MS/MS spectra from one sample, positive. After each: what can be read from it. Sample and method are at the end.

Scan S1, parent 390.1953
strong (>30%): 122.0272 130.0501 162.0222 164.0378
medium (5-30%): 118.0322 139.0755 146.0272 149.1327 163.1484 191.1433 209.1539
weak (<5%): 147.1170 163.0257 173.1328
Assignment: Main product ions: 164.0378 C5H10NO3S+, 162.0222 C5H8NO3S+. Likely formula C18H31NO6S ([M+H]+, ion C18H32NO6S+). Likely class: Carboxylic acids and derivatives. Estimated probability 0.96. Observed at 258 s.

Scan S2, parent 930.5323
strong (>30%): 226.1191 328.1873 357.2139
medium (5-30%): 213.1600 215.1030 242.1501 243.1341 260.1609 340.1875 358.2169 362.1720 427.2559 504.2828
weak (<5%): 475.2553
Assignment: No annotation. Observed at 256 s.

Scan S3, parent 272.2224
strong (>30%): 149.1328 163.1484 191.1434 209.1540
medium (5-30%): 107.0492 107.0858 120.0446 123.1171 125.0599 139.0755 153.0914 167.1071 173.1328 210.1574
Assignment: Peaks explained: 209.1540 C13H21O2+, 191.1434 C13H19O+, 163.1484 C12H19+. Likely formula C15H26O3 ([M+NH4]+, ion C15H30NO3+). Estimated probability 0.96. Observed at 271 s.

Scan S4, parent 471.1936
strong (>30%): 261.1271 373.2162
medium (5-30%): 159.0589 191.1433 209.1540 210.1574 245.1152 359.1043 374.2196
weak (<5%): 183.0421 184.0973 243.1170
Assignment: Unknown. Observed at 270 s.

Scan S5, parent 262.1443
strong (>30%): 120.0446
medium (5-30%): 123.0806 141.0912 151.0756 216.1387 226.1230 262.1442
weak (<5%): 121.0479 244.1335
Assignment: Fragments: 216.1387 C14H18NO+, 120.0446 C7H6NO+. Composition C15H20NO3+; not identified further. Estimated probability 1.00. Observed at 257 s.

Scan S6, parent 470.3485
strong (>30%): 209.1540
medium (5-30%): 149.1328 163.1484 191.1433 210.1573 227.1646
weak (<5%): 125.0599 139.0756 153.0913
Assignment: Assigned ions: 227.1646 C13H23O3+, 209.1540 C13H21O2+, 191.1433 C13H19O+, 163.1484 C12H19+, 149.1328 C11H17+. Likely formula C26H44O6 ([M+NH4]+, ion C26H48NO6+). Estimated probability 0.94. Observed at 280 s.

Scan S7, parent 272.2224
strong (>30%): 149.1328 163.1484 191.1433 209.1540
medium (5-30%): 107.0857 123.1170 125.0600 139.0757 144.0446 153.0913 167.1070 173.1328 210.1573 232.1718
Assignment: Assigned ions: 209.1540 C13H21O2+, 191.1433 C13H19O+, 173.1328 C13H17+, 163.1484 C12H19+, 149.1328 C11H17+, 123.1170 C9H15+. Level 3: related to the [M+NH4]+ ion of 2-(6-hydroxy-6-methyloctyl)-2H-furan-5-one, CCC(C)(O)CCCCCC1C=CC(=O)O1, with +C2H4 (+28.0313 Da). That gives C15H26O3 ([M+NH4]+). The formula is firmer than the structure. Observed at 281 s.

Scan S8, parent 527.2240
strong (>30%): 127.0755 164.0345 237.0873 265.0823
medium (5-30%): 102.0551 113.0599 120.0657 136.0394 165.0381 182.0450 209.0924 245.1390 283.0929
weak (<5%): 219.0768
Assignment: Fragment formulas: 283.0929 C12H15N2O6+, 265.0823 C12H13N2O5+, 237.0873 C11H13N2O4+, 164.0345 C8H6NO3+, 127.0755 C7H11O2+, 102.0551 C4H8NO2+. Composition C24H35N2O11+; not identified further. Estimated probability 0.97. Observed at 263 s.

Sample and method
Source: Streptomyces sp.
Instrument: Q Exactive
Medium: ISP-2 agar
Material: culture extract
Time: 14 days
Extract: methanol
Method: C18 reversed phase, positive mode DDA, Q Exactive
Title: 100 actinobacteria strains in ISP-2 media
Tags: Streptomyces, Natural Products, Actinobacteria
